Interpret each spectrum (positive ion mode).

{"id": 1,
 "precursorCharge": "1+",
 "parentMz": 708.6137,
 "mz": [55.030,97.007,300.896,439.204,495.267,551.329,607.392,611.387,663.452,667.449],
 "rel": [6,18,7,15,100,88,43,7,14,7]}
Not annotated. RT = 13.9 min Energy setting: 27.5.

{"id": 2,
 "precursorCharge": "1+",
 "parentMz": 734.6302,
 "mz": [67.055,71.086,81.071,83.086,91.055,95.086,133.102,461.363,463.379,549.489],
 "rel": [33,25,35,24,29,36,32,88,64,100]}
Peaks explained: 549.489 C35H65O4+, 463.379 C29H51O4+, 461.363 C29H49O4+, 95.086 C7H11+, 81.071 C6H9+, 67.055 C5H7+. triacylglycerol; TG 42:3; C45H80O6; [M+NH4]+. RT = 15.6 min Energy setting: 27.5.

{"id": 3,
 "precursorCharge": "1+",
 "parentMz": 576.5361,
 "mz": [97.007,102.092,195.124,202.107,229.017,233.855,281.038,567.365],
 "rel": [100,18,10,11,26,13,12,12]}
No confident match or formula. RT = 16.5 min Energy setting: 27.5.

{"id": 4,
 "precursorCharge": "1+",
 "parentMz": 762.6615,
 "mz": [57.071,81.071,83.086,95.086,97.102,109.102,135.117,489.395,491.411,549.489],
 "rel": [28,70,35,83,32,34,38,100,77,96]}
triacylglycerol; TG 44:3; C47H84O6; [M+NH4]+. RT = 16.6 min Energy setting: 27.5.

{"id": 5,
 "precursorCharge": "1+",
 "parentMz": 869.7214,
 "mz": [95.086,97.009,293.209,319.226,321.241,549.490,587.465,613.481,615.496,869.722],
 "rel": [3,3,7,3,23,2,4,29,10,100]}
Tentative composition C53H98NaO7+. RT = 16.9 min Energy setting: 27.5.

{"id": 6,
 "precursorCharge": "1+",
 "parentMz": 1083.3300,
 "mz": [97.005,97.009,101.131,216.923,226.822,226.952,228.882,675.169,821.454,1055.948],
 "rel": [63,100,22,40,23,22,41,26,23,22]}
Unknown. RT = 17.0 min Energy setting: 27.5.

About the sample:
Source: Homo sapiens
Instrument: Thermo Q Exactive Orbitrap
Preparation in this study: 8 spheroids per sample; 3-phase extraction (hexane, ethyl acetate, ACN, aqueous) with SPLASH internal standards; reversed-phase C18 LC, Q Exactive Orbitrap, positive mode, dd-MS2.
Strain: TERT-hWA
Method: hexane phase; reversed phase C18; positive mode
Material: Adipocyte spheroids
Time: day 19
Extract: hexane phase
Treatment: adipogenic differentiation cocktail
Project: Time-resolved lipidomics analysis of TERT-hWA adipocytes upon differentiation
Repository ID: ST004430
